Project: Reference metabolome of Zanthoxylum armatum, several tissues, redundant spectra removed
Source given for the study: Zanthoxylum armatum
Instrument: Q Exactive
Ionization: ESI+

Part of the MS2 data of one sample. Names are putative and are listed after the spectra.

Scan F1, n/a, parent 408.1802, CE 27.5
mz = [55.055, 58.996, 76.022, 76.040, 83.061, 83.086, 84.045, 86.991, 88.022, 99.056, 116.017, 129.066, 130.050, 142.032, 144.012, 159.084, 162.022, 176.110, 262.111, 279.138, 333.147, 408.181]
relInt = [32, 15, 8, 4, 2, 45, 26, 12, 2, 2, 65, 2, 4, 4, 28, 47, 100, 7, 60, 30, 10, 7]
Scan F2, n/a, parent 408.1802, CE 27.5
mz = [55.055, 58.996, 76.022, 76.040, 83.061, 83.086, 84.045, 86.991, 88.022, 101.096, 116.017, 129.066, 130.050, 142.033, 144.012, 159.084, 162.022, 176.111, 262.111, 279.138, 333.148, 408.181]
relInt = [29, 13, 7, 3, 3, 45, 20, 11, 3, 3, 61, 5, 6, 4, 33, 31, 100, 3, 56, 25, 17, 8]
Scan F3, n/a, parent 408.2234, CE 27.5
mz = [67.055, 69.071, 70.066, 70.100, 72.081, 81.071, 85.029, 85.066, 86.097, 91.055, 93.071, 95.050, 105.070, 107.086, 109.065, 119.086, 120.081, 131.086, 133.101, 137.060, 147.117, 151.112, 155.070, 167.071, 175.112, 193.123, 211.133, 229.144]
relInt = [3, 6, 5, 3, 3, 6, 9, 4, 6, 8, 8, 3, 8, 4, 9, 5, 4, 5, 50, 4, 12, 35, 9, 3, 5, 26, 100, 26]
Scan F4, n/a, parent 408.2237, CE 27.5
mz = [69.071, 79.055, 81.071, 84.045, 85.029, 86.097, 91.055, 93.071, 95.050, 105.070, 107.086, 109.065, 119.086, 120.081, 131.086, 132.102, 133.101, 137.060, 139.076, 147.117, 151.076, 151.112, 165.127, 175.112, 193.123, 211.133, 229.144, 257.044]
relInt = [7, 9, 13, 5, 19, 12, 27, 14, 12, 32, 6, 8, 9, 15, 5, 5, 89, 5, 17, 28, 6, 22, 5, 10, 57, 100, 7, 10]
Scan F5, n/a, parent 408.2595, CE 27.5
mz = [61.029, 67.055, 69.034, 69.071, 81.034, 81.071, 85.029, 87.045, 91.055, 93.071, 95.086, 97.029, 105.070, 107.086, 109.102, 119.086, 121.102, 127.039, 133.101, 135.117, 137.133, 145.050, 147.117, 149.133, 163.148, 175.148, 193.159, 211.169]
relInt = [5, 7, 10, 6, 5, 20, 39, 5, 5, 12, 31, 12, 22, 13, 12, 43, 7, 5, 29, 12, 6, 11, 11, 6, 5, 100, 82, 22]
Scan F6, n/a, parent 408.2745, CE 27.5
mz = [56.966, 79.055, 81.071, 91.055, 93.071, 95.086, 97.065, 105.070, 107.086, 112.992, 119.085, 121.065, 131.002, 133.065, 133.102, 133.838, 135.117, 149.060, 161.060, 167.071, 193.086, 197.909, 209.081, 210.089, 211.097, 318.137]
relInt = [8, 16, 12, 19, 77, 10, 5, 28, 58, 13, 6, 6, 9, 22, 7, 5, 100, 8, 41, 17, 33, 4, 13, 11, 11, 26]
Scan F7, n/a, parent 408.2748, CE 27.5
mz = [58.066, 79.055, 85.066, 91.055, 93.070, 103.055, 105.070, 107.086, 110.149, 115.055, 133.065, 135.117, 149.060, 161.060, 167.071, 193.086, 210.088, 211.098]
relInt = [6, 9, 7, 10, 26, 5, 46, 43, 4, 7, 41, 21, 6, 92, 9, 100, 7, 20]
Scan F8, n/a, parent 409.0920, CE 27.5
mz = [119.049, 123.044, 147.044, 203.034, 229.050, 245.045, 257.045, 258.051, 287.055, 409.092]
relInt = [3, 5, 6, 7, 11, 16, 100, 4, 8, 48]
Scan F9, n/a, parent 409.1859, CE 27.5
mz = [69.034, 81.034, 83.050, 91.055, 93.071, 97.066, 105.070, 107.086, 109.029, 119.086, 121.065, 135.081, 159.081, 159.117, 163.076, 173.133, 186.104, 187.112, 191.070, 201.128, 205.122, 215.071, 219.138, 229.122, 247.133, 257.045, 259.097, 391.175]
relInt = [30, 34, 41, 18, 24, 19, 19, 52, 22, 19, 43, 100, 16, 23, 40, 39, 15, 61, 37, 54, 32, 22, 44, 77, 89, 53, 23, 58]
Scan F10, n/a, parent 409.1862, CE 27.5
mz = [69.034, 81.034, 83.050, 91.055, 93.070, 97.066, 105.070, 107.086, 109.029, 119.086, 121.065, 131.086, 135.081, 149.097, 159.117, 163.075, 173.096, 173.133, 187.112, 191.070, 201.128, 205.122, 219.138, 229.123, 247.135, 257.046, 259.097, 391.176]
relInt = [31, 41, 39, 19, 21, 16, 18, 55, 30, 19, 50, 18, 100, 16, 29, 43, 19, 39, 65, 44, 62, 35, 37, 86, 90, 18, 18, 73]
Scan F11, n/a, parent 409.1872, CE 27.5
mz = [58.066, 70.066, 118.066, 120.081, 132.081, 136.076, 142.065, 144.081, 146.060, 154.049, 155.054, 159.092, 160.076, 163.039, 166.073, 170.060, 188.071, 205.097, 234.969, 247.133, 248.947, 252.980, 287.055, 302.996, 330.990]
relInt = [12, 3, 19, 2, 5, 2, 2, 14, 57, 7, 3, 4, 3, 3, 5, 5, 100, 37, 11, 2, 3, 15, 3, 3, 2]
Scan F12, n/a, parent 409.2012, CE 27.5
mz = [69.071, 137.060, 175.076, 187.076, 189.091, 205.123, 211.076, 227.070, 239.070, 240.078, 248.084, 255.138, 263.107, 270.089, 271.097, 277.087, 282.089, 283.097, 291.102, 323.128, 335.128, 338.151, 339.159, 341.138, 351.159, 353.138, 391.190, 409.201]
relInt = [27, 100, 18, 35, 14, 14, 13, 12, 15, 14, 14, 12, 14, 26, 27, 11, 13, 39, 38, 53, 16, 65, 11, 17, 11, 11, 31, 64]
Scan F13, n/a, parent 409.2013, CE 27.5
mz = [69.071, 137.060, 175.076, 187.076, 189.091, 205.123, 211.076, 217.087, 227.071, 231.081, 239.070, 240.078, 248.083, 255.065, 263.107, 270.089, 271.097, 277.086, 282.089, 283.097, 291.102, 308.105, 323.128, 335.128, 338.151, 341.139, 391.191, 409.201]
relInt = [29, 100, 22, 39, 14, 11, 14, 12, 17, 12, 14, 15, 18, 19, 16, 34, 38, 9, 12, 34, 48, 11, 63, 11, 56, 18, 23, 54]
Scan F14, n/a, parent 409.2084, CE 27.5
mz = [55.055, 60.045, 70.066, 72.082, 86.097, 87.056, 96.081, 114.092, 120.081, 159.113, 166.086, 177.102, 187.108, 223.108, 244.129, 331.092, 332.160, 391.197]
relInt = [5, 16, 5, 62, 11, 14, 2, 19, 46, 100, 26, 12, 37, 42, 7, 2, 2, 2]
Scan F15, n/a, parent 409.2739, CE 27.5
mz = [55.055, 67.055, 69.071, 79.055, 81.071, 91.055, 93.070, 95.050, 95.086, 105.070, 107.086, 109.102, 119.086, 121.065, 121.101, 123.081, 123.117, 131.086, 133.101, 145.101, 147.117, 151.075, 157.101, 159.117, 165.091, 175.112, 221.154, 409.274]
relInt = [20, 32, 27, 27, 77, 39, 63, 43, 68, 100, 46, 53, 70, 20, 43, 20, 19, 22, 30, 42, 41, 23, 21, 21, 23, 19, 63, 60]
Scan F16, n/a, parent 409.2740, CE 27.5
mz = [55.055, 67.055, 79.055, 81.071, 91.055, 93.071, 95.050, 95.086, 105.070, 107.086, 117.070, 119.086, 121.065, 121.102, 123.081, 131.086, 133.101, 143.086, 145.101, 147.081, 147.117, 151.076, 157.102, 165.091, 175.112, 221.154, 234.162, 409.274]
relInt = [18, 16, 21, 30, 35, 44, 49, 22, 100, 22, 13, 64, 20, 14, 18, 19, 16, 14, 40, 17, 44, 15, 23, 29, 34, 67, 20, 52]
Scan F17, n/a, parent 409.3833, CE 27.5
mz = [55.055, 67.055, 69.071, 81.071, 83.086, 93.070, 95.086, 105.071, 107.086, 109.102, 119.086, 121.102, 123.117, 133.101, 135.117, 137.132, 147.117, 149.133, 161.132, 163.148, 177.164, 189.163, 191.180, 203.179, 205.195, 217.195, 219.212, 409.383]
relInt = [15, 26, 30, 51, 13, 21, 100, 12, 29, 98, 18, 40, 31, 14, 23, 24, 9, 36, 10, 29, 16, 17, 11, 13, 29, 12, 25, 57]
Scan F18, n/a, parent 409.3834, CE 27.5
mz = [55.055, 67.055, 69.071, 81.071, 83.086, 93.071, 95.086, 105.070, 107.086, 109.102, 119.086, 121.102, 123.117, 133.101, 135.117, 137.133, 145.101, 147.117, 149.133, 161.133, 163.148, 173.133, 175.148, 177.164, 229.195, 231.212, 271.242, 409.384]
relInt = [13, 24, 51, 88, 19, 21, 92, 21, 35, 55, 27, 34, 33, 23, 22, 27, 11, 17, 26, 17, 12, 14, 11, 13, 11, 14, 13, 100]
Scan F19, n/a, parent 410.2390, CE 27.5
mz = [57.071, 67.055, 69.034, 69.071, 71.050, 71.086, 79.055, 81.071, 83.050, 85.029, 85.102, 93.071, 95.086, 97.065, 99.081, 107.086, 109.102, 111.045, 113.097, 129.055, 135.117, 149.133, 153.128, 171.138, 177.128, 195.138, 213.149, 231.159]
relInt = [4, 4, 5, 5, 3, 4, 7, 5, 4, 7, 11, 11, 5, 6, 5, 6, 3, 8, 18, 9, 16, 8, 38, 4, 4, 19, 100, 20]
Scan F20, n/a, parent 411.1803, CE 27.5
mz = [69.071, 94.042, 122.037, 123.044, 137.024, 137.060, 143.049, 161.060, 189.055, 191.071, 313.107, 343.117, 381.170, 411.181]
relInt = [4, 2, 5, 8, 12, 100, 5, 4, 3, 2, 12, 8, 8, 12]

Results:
F1 (408.1802): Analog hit: S-hexyl-glutathione | CCCCCCSCC(NC(=O)CCC(N)C(=O)O)C(=O)NCC(=O)O | [M+H]+ | delta +15.9949 | +O. So [M+H]+ of C16H29N3O7S. Treat the relationship as a lead only.
Peak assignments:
  408.181 C16H30N3O7S+ (precursor)
  279.138 C11H23N2O4S+
  262.111 C11H20NO4S+
  176.110 C8H18NOS+
  162.022 C5H8NO3S+
  159.084 C8H15OS+
  144.012 C5H6NO2S+
  130.050 C5H8NO3+
  129.066 C5H9N2O2+
  116.017 C4H6NOS+
  88.022 C3H6NS+
  86.991 C3H3OS+
  84.045 C4H6NO+
  83.086 C6H11+
  76.040 C2H6NO2+
  76.022 C2H6NS+
  58.996 C2H3S+
  55.055 C4H7+
F2 (408.1802): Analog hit: S-hexyl-glutathione | CCCCCCSCC(NC(=O)CCC(N)C(=O)O)C(=O)NCC(=O)O | [M+H]+ | delta +15.9949 | +O. That gives C16H29N3O7S ([M+H]+). The formula is firmer than the structure.
Peak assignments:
  408.181 C16H30N3O7S+ (precursor)
  333.148 C14H25N2O5S+ (C2H5NO2 lost)
  279.138 C11H23N2O4S+
  262.111 C11H20NO4S+
  176.111 C8H18NOS+
  162.022 C5H8NO3S+
  159.084 C8H15OS+
  144.012 C5H6NO2S+
  130.050 C5H8NO3+
  129.066 C5H9N2O2+
  116.017 C4H6NOS+
  101.096 C6H13O+
  88.022 C3H6NS+
  86.991 C3H3OS+
  84.045 C4H6NO+
  83.086 C6H11+
  76.040 C2H6NO2+
  76.022 C2H6NS+
  58.996 C2H3S+
  55.055 C4H7+
F3 (408.2234): Composition C18H34NO9+; not identified further.
Peak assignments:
  229.144 C12H21O4+
  211.133 C12H19O3+
  193.123 C12H17O2+
  175.112 C12H15O+
  155.070 C8H11O3+
  151.112 C10H15O+
  147.117 C11H15+
  137.060 C8H9O2+
  133.101 C10H13+
  131.086 C10H11+
  119.086 C9H11+
  109.065 C7H9O+
  105.070 C8H9+
  93.071 C7H9+
  91.055 C7H7+
  85.029 C4H5O2+
  81.071 C6H9+
  69.071 C5H9+
F4 (408.2237): Ion C18H34NO9+, likely [M+NH4]+ of C18H30O9; structure open. Confidence 0.95.
Ranked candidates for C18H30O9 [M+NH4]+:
  11-hydroxy-9,10-dihydrojasmonic acid 11-glucoside, CC(CCCC1C(=O)CCC1CC(=O)O)OC1OC(CO)C(O)C(O)C1O, p=15%
  none of these, p=85%
Peak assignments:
  229.144 C12H21O4+
  211.133 C12H19O3+
  193.123 C12H17O2+
  175.112 C12H15O+
  165.127 C11H17O+
  151.112 C10H15O+
  151.076 C9H11O2+
  147.117 C11H15+
  139.076 C8H11O2+
  137.060 C8H9O2+
  133.101 C10H13+
  131.086 C10H11+
  119.086 C9H11+
  109.065 C7H9O+
  107.086 C8H11+
  105.070 C8H9+
  95.050 C6H7O+
  93.071 C7H9+
  91.055 C7H7+
  85.029 C4H5O2+
  81.071 C6H9+
  79.055 C6H7+
  69.071 C5H9+
F5 (408.2595): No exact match. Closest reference: a known compound, CC(=O)CCC1=C(C)C(OC2OC(CO)C(O)C(O)C2O)C(O)CC1(C)C ([M+NH4]+ 406.2435), shifted by +2.0157 (+H2). Formula C19H34O8, [M+NH4]+. The scaffold is a hypothesis.
Peak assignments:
  211.169 C13H23O2+
  193.159 C13H21O+
  175.148 C13H19+
  163.148 C12H19+
  149.133 C11H17+
  147.117 C11H15+
  145.050 C6H9O4+
  137.133 C10H17+
  135.117 C10H15+
  133.101 C10H13+
  121.102 C9H13+
  119.086 C9H11+
  109.102 C8H13+
  107.086 C8H11+
  105.070 C8H9+
  97.029 C5H5O2+
  95.086 C7H11+
  93.071 C7H9+
  91.055 C7H7+
  87.045 C4H7O2+
  85.029 C4H5O2+
  81.071 C6H9+
  81.034 C5H5O+
  69.071 C5H9+
  69.034 C4H5O+
  67.055 C5H7+
  61.029 C2H5O2+
F6 (408.2745): Ion C23H38NO5+, likely [M+NH4]+ of C23H34O5; structure open.
Ranked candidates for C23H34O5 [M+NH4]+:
  C=C(C)C(CCC(C)=CCOc1c(OC)cc(C=CCO)cc1OC)OCC, p=21%
  COc1cc(C=CCO)cc(OC)c1OCCCC=C(C)CC=CC(C)(C)O, p=5%
  none of these, p=74%
Peak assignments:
  211.097 C11H15O4+
  210.089 C11H14O4+•
  209.081 C11H13O4+
  193.086 C11H13O3+
  167.071 C9H11O3+
  161.060 C10H9O2+
  149.060 C9H9O2+
  135.117 C10H15+
  133.102 C10H13+
  133.065 C9H9O+
  121.065 C8H9O+
  119.085 C9H11+
  107.086 C8H11+
  105.070 C8H9+
  97.065 C6H9O+
  95.086 C7H11+
  93.071 C7H9+
  91.055 C7H7+
  81.071 C6H9+
  79.055 C6H7+
F7 (408.2748): Ion C23H38NO5+, likely [M+NH4]+ of C23H34O5; structure open.
Ranked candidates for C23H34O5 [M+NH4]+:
  C=C(C)C(CCC(C)=CCOc1c(OC)cc(C=CCO)cc1OC)OCC, p=21%
  COc1cc(C=CCO)cc(OC)c1OCCCC=C(C)CC=CC(C)(C)O, p=5%
  none of these, p=74%
Peak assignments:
  211.098 C11H15O4+
  193.086 C11H13O3+
  167.071 C9H11O3+
  161.060 C10H9O2+
  149.060 C9H9O2+
  135.117 C10H15+
  133.065 C9H9O+
  115.055 C9H7+
  107.086 C8H11+
  105.070 C8H9+
  103.055 C8H7+
  93.070 C7H9+
  91.055 C7H7+
  85.066 C5H9O+
  79.055 C6H7+
F8 (409.0920): Ion C22H17O8+, likely [M+H]+ of C22H16O8; structure open. Confidence 0.98.
Ranked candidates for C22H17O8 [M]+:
  Oc1cc(O)c2cc3c4c(c(O)cc3[o+]c2c1)CC(O)C(c1ccc(O)c(O)c1)O4, p=14%
  none of these, p=86%
Peak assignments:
  409.092 C22H17O8+ (precursor)
  287.055 C15H11O6+
  257.045 C14H9O5+
  245.045 C13H9O5+
  229.050 C13H9O4+
  203.034 C11H7O4+
  147.044 C9H7O2+
  123.044 C7H7O2+
F9 (409.1859): Composition C21H29O8+; not identified further.
Peak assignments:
  391.175 C21H27O7+ (H2O lost)
  259.097 C15H15O4+
  247.133 C15H19O3+
  229.122 C15H17O2+
  219.138 C14H19O2+
  215.071 C13H11O3+
  205.122 C13H17O2+
  201.128 C14H17O+
  191.070 C11H11O3+
  187.112 C13H15O+
  186.104 C13H14O+•
  173.133 C13H17+
  163.076 C10H11O2+
  159.117 C12H15+
  159.081 C11H11O+
  135.081 C9H11O+
  121.065 C8H9O+
  119.086 C9H11+
  109.029 C6H5O2+
  107.086 C8H11+
  105.070 C8H9+
  97.066 C6H9O+
  93.071 C7H9+
  91.055 C7H7+
  83.050 C5H7O+
  81.034 C5H5O+
  69.034 C4H5O+
F10 (409.1862): Composition C21H29O8+; not identified further. Confidence 0.91.
Peak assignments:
  391.176 C21H27O7+ (H2O lost)
  259.097 C15H15O4+
  229.123 C15H17O2+
  219.138 C14H19O2+
  205.122 C13H17O2+
  201.128 C14H17O+
  191.070 C11H11O3+
  187.112 C13H15O+
  173.133 C13H17+
  173.096 C12H13O+
  163.075 C10H11O2+
  159.117 C12H15+
  149.097 C10H13O+
  135.081 C9H11O+
  131.086 C10H11+
  121.065 C8H9O+
  119.086 C9H11+
  109.029 C6H5O2+
  107.086 C8H11+
  105.070 C8H9+
  97.066 C6H9O+
  93.070 C7H9+
  91.055 C7H7+
  83.050 C5H7O+
  81.034 C5H5O+
  69.034 C4H5O+
F11 (409.1872): Composition C22H25N4O4+; not identified further.
Peak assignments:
  205.097 C11H13N2O2+
  188.071 C11H10NO2+
  170.060 C11H8NO+
  159.092 C10H11N2+
  154.049 C7H8NO3+
  146.060 C9H8NO+
  144.081 C10H10N+
  132.081 C9H10N+
  118.066 C8H8N+
  58.066 C3H8N+
F12 (409.2012): Composition C25H29O5+; not identified further. Confidence 0.99.
Peak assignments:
  409.201 C25H29O5+ (precursor)
  391.190 C25H27O4+ (H2O lost)
  353.138 C21H21O5+ (C4H8 lost)
  351.159 C22H23O4+ (C3H6O lost)
  341.138 C20H21O5+ (C5H8 lost)
  339.159 C21H23O4+ (C4H6O lost)
  338.151 C21H22O4+•
  335.128 C21H19O4+ (C4H10O lost)
  323.128 C20H19O4+ (C5H10O lost)
  291.102 C19H15O3+
  283.097 C17H15O4+
  282.089 C17H14O4+•
  277.087 C18H13O3+
  271.097 C16H15O4+
  270.089 C16H14O4+•
  263.107 C18H15O2+
  255.138 C17H19O2+
  248.084 C17H12O2+•
  240.078 C15H12O3+•
  239.070 C15H11O3+
  227.070 C14H11O3+
  211.076 C14H11O2+
  205.123 C13H17O2+
  189.091 C12H13O2+
  187.076 C12H11O2+
  175.076 C11H11O2+
  137.060 C8H9O2+
  69.071 C5H9+
F13 (409.2013): Composition C25H29O5+; not identified further. Confidence 0.99.
Peak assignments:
  409.201 C25H29O5+ (precursor)
  391.191 C25H27O4+ (H2O lost)
  341.139 C20H21O5+ (C5H8 lost)
  338.151 C21H22O4+•
  335.128 C21H19O4+ (C4H10O lost)
  323.128 C20H19O4+ (C5H10O lost)
  308.105 C19H16O4+•
  291.102 C19H15O3+
  283.097 C17H15O4+
  282.089 C17H14O4+•
  277.086 C18H13O3+
  271.097 C16H15O4+
  270.089 C16H14O4+•
  263.107 C18H15O2+
  255.065 C15H11O4+
  248.083 C17H12O2+•
  240.078 C15H12O3+•
  239.070 C15H11O3+
  231.081 C17H11O+
  227.071 C14H11O3+
  217.087 C13H13O3+
  211.076 C14H11O2+
  205.123 C13H17O2+
  189.091 C12H13O2+
  187.076 C12H11O2+
  175.076 C11H11O2+
  137.060 C8H9O2+
  69.071 C5H9+
F14 (409.2084): Ion C19H29N4O6+, likely [M+H]+ of C19H28N4O6; structure open. Confidence 1.00.
Ranked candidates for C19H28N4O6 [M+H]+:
  CC(C)C(NC(=O)C(N)CO)C(=O)NCC(=O)NC(Cc1ccccc1)C(=O)O (in silico), p=21%
  none of these, p=79%
Peak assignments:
  244.129 C10H18N3O4+
  223.108 C11H15N2O3+
  187.108 C8H15N2O3+
  177.102 C10H13N2O+
  166.086 C9H12NO2+
  159.113 C7H15N2O2+
  120.081 C8H10N+
  114.092 C6H12NO+
  87.056 C3H7N2O+
  86.097 C5H12N+
  72.082 C4H10N+
  70.066 C4H8N+
  60.045 C2H6NO+
  55.055 C4H7+
F15 (409.2739): Composition C27H37O3+; not identified further. Confidence 0.99.
Peak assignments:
  409.274 C27H37O3+ (precursor)
  221.154 C14H21O2+
  175.112 C12H15O+
  165.091 C10H13O2+
  159.117 C12H15+
  157.101 C12H13+
  151.075 C9H11O2+
  147.117 C11H15+
  145.101 C11H13+
  133.101 C10H13+
  131.086 C10H11+
  123.117 C9H15+
  123.081 C8H11O+
  121.101 C9H13+
  121.065 C8H9O+
  119.086 C9H11+
  109.102 C8H13+
  107.086 C8H11+
  105.070 C8H9+
  95.086 C7H11+
  95.050 C6H7O+
  93.070 C7H9+
  91.055 C7H7+
  81.071 C6H9+
  79.055 C6H7+
  69.071 C5H9+
  67.055 C5H7+
  55.055 C4H7+
F16 (409.2740): Composition C27H37O3+; not identified further.
Peak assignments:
  409.274 C27H37O3+ (precursor)
  234.162 C15H22O2+•
  221.154 C14H21O2+
  175.112 C12H15O+
  165.091 C10H13O2+
  157.102 C12H13+
  151.076 C9H11O2+
  147.117 C11H15+
  147.081 C10H11O+
  145.101 C11H13+
  143.086 C11H11+
  133.101 C10H13+
  131.086 C10H11+
  123.081 C8H11O+
  121.102 C9H13+
  121.065 C8H9O+
  119.086 C9H11+
  117.070 C9H9+
  107.086 C8H11+
  105.070 C8H9+
  95.086 C7H11+
  95.050 C6H7O+
  93.071 C7H9+
  91.055 C7H7+
  81.071 C6H9+
  79.055 C6H7+
  67.055 C5H7+
  55.055 C4H7+
F17 (409.3833): Composition C30H49+; not identified further. Confidence 1.00.
Peak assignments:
  409.383 C30H49+ (precursor)
  219.212 C16H27+
  217.195 C16H25+
  205.195 C15H25+
  203.179 C15H23+
  191.180 C14H23+
  177.164 C13H21+
  163.148 C12H19+
  161.132 C12H17+
  149.133 C11H17+
  147.117 C11H15+
  137.132 C10H17+
  135.117 C10H15+
  133.101 C10H13+
  123.117 C9H15+
  121.102 C9H13+
  119.086 C9H11+
  109.102 C8H13+
  107.086 C8H11+
  105.071 C8H9+
  95.086 C7H11+
  93.070 C7H9+
  83.086 C6H11+
  81.071 C6H9+
  69.071 C5H9+
  67.055 C5H7+
  55.055 C4H7+
F18 (409.3834): Composition C30H49+; not identified further. Confidence 1.00.
Peak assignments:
  409.384 C30H49+ (precursor)
  271.242 C20H31+
  231.212 C17H27+
  229.195 C17H25+
  177.164 C13H21+
  175.148 C13H19+
  173.133 C13H17+
  163.148 C12H19+
  161.133 C12H17+
  149.133 C11H17+
  147.117 C11H15+
  145.101 C11H13+
  137.133 C10H17+
  135.117 C10H15+
  133.101 C10H13+
  123.117 C9H15+
  121.102 C9H13+
  119.086 C9H11+
  109.102 C8H13+
  107.086 C8H11+
  105.070 C8H9+
  95.086 C7H11+
  93.071 C7H9+
  83.086 C6H11+
  81.071 C6H9+
  69.071 C5H9+
  67.055 C5H7+
  55.055 C4H7+
F19 (410.2390): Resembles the [M+NH4]+ spectrum of 12:4+3O fatty acyl hexoside (O=C(O)CC1CCC(=O)C1CC=CCCOC1OC(CO)C(O)C(O)C1O, m/z 406.2072); the precursor differs by +H4. Likely C18H32O9, observed as [M+NH4]+. Treat the relationship as a lead only.
Peak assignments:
  231.159 C12H23O4+
  213.149 C12H21O3+
  195.138 C12H19O2+
  177.128 C12H17O+
  171.138 C10H19O2+
  153.128 C10H17O+
  149.133 C11H17+
  135.117 C10H15+
  113.097 C7H13O+
  111.045 C6H7O2+
  109.102 C8H13+
  107.086 C8H11+
  99.081 C6H11O+
  97.065 C6H9O+
  95.086 C7H11+
  93.071 C7H9+
  85.102 C6H13+
  85.029 C4H5O2+
  83.050 C5H7O+
  81.071 C6H9+
  79.055 C6H7+
  71.086 C5H11+
  71.050 C4H7O+
  69.071 C5H9+
  69.034 C4H5O+
  67.055 C5H7+
  57.071 C4H9+
F20 (411.1803): Ion formula probably C24H27O6+. Confidence 0.80.
Peak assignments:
  411.181 C24H27O6+ (precursor)
  381.170 C23H25O5+ (CH2O lost)
  343.117 C19H19O6+ (C5H8 lost)
  313.107 C18H17O5+ (C6H10O lost)
  161.060 C10H9O2+
  143.049 C10H7O+
  137.060 C8H9O2+
  137.024 C7H5O3+
  123.044 C7H7O2+
